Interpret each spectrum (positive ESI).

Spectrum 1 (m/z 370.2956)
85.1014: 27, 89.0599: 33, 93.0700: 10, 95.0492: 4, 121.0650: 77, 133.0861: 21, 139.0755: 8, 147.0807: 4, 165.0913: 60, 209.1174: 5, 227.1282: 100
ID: Likely formula C21H36O4 ([M+NH4]+, ion C21H40NO4+). Class: Phenol ethers. Estimated probability 0.99. tR 644 s.
Ranked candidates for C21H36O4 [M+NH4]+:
- CCCCCCC(C)(C)c1ccc(OCCOCCOCCO)cc1 0.29
- something else 0.71
Peaks:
- 227.1282: C12H19O4+
- 165.0913: C10H13O2+
- 147.0807: C10H11O+
- 139.0755: C8H11O2+
- 121.0650: C8H9O+
- 95.0492: C6H7O+
- 93.0700: C7H9+
- 85.1014: C6H13+

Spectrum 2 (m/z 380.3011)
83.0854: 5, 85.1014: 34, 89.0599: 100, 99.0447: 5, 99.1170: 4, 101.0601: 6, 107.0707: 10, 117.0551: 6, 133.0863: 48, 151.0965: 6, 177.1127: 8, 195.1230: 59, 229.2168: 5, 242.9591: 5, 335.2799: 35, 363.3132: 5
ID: Likely formula C19H38O6 ([M+NH4]+, ion C19H42NO6+). Class: Carboxylic acids and derivatives. Estimated probability 0.98. tR 648 s.
Ranked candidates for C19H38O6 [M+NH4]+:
- CCCCCCCCCCOCCOCCOCCOCCOC=O (in silico) 0.18
- something else 0.82
Peaks:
- 335.2799: C18H39O5+ (loss of CH3NO)
- 229.2168: C14H29O2+
- 195.1230: C8H19O5+
- 177.1127: C8H17O4+
- 151.0965: C6H15O4+
- 133.0863: C6H13O3+
- 117.0551: C5H9O3+
- 107.0707: C4H11O3+
- 101.0601: C5H9O2+
- 99.1170: C7H15+
- 99.0447: C5H7O2+
- 89.0599: C4H9O2+
- 85.1014: C6H13+
- 83.0854: C6H11+

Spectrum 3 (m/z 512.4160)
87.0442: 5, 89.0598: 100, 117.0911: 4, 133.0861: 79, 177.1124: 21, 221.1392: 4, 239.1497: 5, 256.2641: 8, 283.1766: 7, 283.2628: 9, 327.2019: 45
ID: Likely formula C26H54O8 ([M+NH4]+, ion C26H58NO8+). Class: Organooxygen compounds. Estimated probability 0.95. tR 649 s.
Ranked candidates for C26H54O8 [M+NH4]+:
- Dodecylheptaglycol, CCCCCCCCCCCCOCCOCCOCCOCCOCCOCCOCCO 0.30
- CCCCCCCCCCC(C)OCCOCCOCCOCCOCCOCCOCCO (in silico) 0.05
- something else 0.65
Peaks:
- 327.2019: C14H31O8+
- 256.2641: C16H34NO+
- 239.1497: C10H23O6+
- 221.1392: C10H21O5+
- 177.1124: C8H17O4+
- 133.0861: C6H13O3+
- 117.0911: C6H13O2+
- 89.0598: C4H9O2+
- 87.0442: C4H7O2+

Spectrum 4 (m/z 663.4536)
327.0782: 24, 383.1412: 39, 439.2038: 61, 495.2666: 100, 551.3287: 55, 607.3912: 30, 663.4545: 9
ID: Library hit: Tris(2,4-di-tert-butylphenyl)phosphate; C42H63O4P; [M+H]+; CC(C)(C)c1cc(C(C)(C)C)ccc1OP(=O)(Oc1ccc(C(C)(C)C)cc1C(C)(C)C)Oc1ccc(C(C)(C)C)cc1C(C)(C)C. (Organic acids and derivatives > Organic phosphoric acids and derivatives). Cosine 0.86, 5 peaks. tR 652 s.
Peaks:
- 663.4545: C42H64O4P+ (precursor)
- 607.3912: C38H56O4P+ (loss of C4H8)
- 551.3287: C34H48O4P+
- 495.2666: C30H40O4P+
- 439.2038: C26H32O4P+
- 383.1412: C22H24O4P+

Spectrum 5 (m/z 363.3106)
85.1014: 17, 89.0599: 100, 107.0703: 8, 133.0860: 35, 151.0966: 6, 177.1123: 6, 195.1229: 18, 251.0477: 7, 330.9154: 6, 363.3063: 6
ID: The ion is C20H43O5+. Class: Organooxygen compounds. Estimated probability 1.00. tR 655 s.
Peaks:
- 195.1229: C8H19O5+
- 151.0966: C6H15O4+
- 107.0703: C4H11O3+
- 85.1014: C6H13+

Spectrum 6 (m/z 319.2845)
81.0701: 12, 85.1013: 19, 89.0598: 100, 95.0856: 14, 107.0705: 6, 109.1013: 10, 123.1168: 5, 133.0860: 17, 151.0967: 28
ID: Formula C18H38O4, ion [M+H]+. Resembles Triethylene Glycol Monododecyl Ether (CCCCCCCCCCCCOCCOCCOCCO) but not peak for peak; possibly an isomer. Chain isomers are possible. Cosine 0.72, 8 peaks. tR 656 s.
Peaks:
- 151.0967: C6H15O4+
- 107.0705: C4H11O3+
- 85.1013: C6H13+

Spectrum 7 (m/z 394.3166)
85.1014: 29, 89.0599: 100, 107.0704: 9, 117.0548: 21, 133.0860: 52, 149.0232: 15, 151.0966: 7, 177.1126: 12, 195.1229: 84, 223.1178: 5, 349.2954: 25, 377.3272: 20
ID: Likely formula C20H40O6 ([M+NH4]+, ion C20H44NO6+). Class: Carboxylic acids and derivatives. Estimated probability 0.92. tR 659 s.
Ranked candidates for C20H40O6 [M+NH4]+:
- CCCCCCCCCCCOCCOCCOCCOCCOC=O (in silico) 0.11
- CCCCCCCCC=COCCOCCOCCOCCOCCO (in silico) 0.03
- something else 0.86
Peaks:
- 349.2954: C19H41O5+ (loss of CH3NO)
- 223.1178: C9H19O6+
- 195.1229: C8H19O5+
- 177.1126: C8H17O4+
- 151.0966: C6H15O4+
- 133.0860: C6H13O3+
- 117.0548: C5H9O3+
- 107.0704: C4H11O3+
- 89.0599: C4H9O2+
- 85.1014: C6H13+

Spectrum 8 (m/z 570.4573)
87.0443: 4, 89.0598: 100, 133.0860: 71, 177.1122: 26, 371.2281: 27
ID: Likely formula C29H60O9 ([M+NH4]+, ion C29H64NO9+). Estimated probability 0.96. tR 662 s.
Ranked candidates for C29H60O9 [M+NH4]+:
- CCCCCCCCCCCC(C)OCCOCCOCCOCCOCCOCCOCCOCCO 0.26
- CCCCCCCCCCCCCOCCOCCOCCOCCOCCOCCOCCOCCO 0.14
- CCCCCCCCCCC(CC)OCCOCCOCCOCCOCCOCCOCCOCCO (in silico) 0.04
- CCCCCCC(CCCCCC)OCCOCCOCCOCCOCCOCCOCCOCCO (in silico) 0.03
- something else 0.53
Peaks:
- 371.2281: C16H35O9+
- 177.1122: C8H17O4+
- 133.0860: C6H13O3+
- 89.0598: C4H9O2+
- 87.0443: C4H7O2+

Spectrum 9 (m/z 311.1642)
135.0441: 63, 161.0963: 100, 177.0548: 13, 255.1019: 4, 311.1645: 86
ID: Neutral formula C20H22O3 ([M+H]+); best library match Avobenzone, SMILES COc1ccc(C(=O)CC(=O)c2ccc(C(C)(C)C)cc2)cc1. tR 662 s.
Peaks:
- 311.1645: C20H23O3+ (precursor)
- 255.1019: C16H15O3+ (*c1ccc(C(=O)CC(=O)c2ccc(OC)cc2)cc1)
- 177.0548: C10H9O3+ (*C(=O)CC(=O)c1ccc(OC)cc1)
- 161.0963: C11H13O+ (*C(=O)c1ccc(C(C)(C)C)cc1)
- 135.0441: C8H7O2+ methylenedioxybenzyl or methoxybenzoyl

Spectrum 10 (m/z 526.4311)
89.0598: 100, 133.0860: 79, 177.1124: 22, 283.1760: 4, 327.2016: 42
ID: Likely formula C27H56O8 ([M+NH4]+, ion C27H60NO8+). Class: Organooxygen compounds. Estimated probability 0.99. tR 663 s.
Ranked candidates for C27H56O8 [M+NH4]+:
- CCCCCCCCCCCCCOCCOCCOCCOCCOCCOCCOCCO 0.19
- CCCCCCCCCCCC(C)OCCOCCOCCOCCOCCOCCOCCO (in silico) 0.10
- something else 0.71
Peaks:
- 327.2016: C14H31O8+
- 283.1760: C12H27O7+

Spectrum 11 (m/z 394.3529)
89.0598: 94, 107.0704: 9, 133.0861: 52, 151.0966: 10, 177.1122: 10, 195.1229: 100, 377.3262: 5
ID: Likely formula C21H44O5 ([M+NH4]+, ion C21H48NO5+). Class: Organooxygen compounds. Estimated probability 0.98. tR 665 s.
Ranked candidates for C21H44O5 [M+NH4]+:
- 2-[2-[2-(2-tridecoxyethoxy)ethoxy]ethoxy]ethanol, CCCCCCCCCCCCCOCCOCCOCCOCCO 0.13
- 2-[2-[2-(2-tridecan-7-yloxyethoxy)ethoxy]ethoxy]ethanol, CCCCCCC(CCCCCC)OCCOCCOCCOCCO 0.06
- CCCCCCCCCCCC(C)OCCOCCOCCOCCO (in silico) 0.04
- something else 0.77
Peaks:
- 377.3262: C21H45O5+ (loss of NH3)
- 195.1229: C8H19O5+
- 151.0966: C6H15O4+
- 107.0704: C4H11O3+

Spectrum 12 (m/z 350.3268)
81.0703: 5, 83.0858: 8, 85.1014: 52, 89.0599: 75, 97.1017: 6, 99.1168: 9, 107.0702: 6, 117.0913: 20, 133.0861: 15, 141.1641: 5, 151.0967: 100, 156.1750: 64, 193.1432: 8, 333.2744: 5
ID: The ion is C19H44NO4+. Class: Organooxygen compounds. Estimated probability 1.00. tR 667 s.
Peaks:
- 193.1432: C9H21O4+
- 156.1750: C10H22N+
- 151.0967: C6H15O4+
- 141.1641: C10H21+
- 117.0913: C6H13O2+
- 107.0702: C4H11O3+
- 99.1168: C7H15+
- 97.1017: C7H13+
- 85.1014: C6H13+
- 83.0858: C6H11+
- 81.0703: C6H9+

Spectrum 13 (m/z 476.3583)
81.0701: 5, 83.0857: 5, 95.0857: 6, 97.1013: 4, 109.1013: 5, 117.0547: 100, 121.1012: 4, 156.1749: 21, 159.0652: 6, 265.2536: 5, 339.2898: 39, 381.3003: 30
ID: The ion is C25H50NO7+. Estimated probability 1.00. tR 669 s.
Peaks:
- 381.3003: C23H41O4+ (loss of C2H9NO3)
- 339.2898: C21H39O3+
- 265.2536: C18H33O+
- 159.0652: C7H11O4+
- 156.1749: C10H22N+
- 121.1012: C9H13+
- 117.0547: C5H9O3+
- 109.1013: C8H13+
- 97.1013: C7H13+
- 95.0857: C7H11+
- 83.0857: C6H11+
- 81.0701: C6H9+

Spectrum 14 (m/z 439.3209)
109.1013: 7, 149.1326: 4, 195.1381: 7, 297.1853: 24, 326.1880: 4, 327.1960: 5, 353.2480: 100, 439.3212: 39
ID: The ion is C29H43O3+. Estimated probability 0.97. tR 670 s.
Peaks:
- 439.3212: C29H43O3+ (precursor)
- 353.2480: C24H33O2+ (loss of C5H10O)
- 327.1960: C21H27O3+
- 297.1853: C20H25O2+
- 195.1381: C12H19O2+
- 149.1326: C11H17+
- 109.1013: C8H13+

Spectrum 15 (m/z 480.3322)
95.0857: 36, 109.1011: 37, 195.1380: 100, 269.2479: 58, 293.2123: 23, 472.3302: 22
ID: Best ion formula, uncertain: C27H46NO6+. Estimated probability 0.69. tR 671 s.
Ranked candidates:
- CC=CC=CCCCC(=O)OCCCOC(=O)CC1CC(C)(C)CC(C)(CNC(=O)OCC)C1 as [M+H]+ 0.16
- CC1CCC2(OC1)OC1CC3C4COC(=O)C5CC(O)C(O)CC5(C)C4CCC3(C)C1C2C as [M+NH4]+ 0.03
- something else 0.81
Peaks:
- 293.2123: C18H29O3+
- 269.2479: C17H33O2+
- 195.1380: C12H19O2+
- 109.1011: C8H13+
- 95.0857: C7H11+

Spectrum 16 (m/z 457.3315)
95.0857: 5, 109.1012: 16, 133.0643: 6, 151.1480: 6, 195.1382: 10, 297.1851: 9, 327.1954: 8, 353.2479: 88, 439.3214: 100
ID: The ion is C29H45O4+. Estimated probability 0.99. tR 672 s.
Peaks:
- 439.3214: C29H43O3+ (loss of H2O)
- 353.2479: C24H33O2+
- 327.1954: C21H27O3+
- 297.1851: C20H25O2+
- 195.1382: C12H19O2+
- 151.1480: C11H19+
- 133.0643: C9H9O+
- 109.1012: C8H13+
- 95.0857: C7H11+

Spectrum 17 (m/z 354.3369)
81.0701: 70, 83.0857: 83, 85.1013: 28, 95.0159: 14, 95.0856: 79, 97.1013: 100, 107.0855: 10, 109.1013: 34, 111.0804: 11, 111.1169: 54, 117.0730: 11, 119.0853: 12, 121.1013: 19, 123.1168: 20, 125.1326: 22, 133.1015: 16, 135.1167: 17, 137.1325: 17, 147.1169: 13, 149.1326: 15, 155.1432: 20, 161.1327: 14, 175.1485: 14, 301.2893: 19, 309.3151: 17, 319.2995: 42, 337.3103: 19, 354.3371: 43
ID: The ion is C22H44NO2+. Estimated probability 0.96. tR 673 s.
Peaks:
- 354.3371: C22H44NO2+ (precursor)
- 337.3103: C22H41O2+ (loss of NH3)
- 319.2995: C22H39O+ (loss of H2O + NH3)
- 309.3151: C21H41O+ (loss of CH3NO)
- 301.2893: C22H37+ (loss of 2 H2O + NH3)
- 175.1485: C13H19+
- 161.1327: C12H17+
- 155.1432: C10H19O+
- 149.1326: C11H17+
- 147.1169: C11H15+
- 137.1325: C10H17+
- 135.1167: C10H15+
- 133.1015: C10H13+
- 125.1326: C9H17+
- 123.1168: C9H15+
- 121.1013: C9H13+
- 119.0853: C9H11+
- 111.1169: C8H15+
- 111.0804: C7H11O+
- 109.1013: C8H13+
- 107.0855: C8H11+
- 97.1013: C7H13+
- 95.0856: C7H11+
- 85.1013: C6H13+
- 83.0857: C6H11+
- 81.0701: C6H9+

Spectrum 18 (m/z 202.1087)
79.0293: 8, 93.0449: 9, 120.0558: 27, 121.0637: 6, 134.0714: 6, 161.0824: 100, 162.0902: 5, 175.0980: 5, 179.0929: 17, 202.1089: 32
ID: The ion is C10H12N5+. Estimated probability 0.99. tR 675 s.
Peaks:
- 202.1089: C10H12N5+ (precursor)
- 175.0980: C9H11N4+ (loss of HCN)
- 161.0824: C8H9N4+ (loss of C2H3N)
- 134.0714: C7H8N3+ (loss of C3H4N2)
- 120.0558: C6H6N3+ (loss of C4H6N2)
- 93.0449: C5H5N2+
- 79.0293: C4H3N2+

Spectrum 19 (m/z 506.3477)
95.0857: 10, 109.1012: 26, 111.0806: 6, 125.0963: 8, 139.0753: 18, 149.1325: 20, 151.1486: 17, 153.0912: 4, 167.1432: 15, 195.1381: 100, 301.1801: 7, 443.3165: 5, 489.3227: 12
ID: Likely formula C29H44O6 ([M+NH4]+, ion C29H48NO6+). Estimated probability 0.87. tR 678 s.
Peaks:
- 489.3227: C29H45O6+ (loss of NH3)
- 443.3165: C28H43O4+ (loss of CH5NO2)
- 301.1801: C19H25O3+
- 195.1381: C12H19O2+
- 167.1432: C11H19O+
- 153.0912: C9H13O2+
- 151.1486: C11H19+
- 149.1325: C11H17+
- 139.0753: C8H11O2+
- 125.0963: C8H13O+
- 111.0806: C7H11O+
- 109.1012: C8H13+
- 95.0857: C7H11+

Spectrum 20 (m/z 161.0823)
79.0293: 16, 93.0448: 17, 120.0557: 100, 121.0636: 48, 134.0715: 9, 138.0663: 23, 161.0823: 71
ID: The ion is C8H9N4+. Estimated probability 1.00. tR 679 s.
Peaks:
- 161.0823: C8H9N4+ (precursor)
- 134.0715: C7H8N3+ (loss of HCN)
- 121.0636: C6H7N3+•
- 120.0557: C6H6N3+ (loss of C2H3N)
- 93.0448: C5H5N2+ (loss of C3H4N2)
- 79.0293: C4H3N2+ (loss of C4H6N2)

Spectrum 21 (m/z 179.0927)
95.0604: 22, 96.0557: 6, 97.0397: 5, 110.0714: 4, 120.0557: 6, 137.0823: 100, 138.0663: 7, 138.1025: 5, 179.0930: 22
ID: The ion is C8H11N4O+. Estimated probability 0.96. tR 680 s.
Peaks:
- 179.0930: C8H11N4O+ (precursor)
- 138.0663: C6H8N3O+ (loss of C2H3N)
- 137.0823: C6H9N4+ (loss of C2H2O)
- 120.0557: C6H6N3+ (loss of C2H5NO)
- 110.0714: C5H8N3+ (loss of C3H3NO)
- 97.0397: C4H5N2O+ (loss of C4H6N2)
- 96.0557: C4H6N3+ (loss of C4H5NO)
- 95.0604: C5H7N2+ (loss of C3H4N2O)

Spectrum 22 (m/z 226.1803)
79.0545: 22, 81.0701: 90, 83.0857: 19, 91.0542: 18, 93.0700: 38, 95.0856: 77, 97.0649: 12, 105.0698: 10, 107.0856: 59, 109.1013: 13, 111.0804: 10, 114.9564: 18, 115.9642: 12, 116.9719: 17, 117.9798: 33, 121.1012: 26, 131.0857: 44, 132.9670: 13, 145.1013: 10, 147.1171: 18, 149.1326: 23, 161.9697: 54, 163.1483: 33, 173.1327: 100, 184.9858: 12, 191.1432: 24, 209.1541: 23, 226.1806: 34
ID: The ion is C13H24NO2+. Estimated probability 1.00. tR 682 s.
Peaks:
- 226.1806: C13H24NO2+ (precursor)
- 209.1541: C13H21O2+ (loss of NH3)
- 191.1432: C13H19O+ (loss of H2O + NH3)
- 173.1327: C13H17+ (loss of 2 H2O + NH3)
- 163.1483: C12H19+ (loss of CH5NO2)
- 149.1326: C11H17+ (loss of C2H7NO2)
- 147.1171: C11H15+ (loss of C2H9NO2)
- 145.1013: C11H13+ (loss of C2H11NO2)
- 131.0857: C10H11+ (loss of C3H13NO2)
- 121.1012: C9H13+
- 111.0804: C7H11O+
- 109.1013: C8H13+
- 107.0856: C8H11+
- 105.0698: C8H9+
- 97.0649: C6H9O+
- 95.0856: C7H11+
- 93.0700: C7H9+
- 91.0542: C7H7+
- 83.0857: C6H11+
- 81.0701: C6H9+
- 79.0545: C6H7+

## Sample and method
Source given for the study: environmental samples
Acquired on: Q Exactive
This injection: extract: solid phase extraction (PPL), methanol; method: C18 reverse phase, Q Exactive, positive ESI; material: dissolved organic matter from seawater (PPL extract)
Dataset: Lab ETNP 2017 and 2018
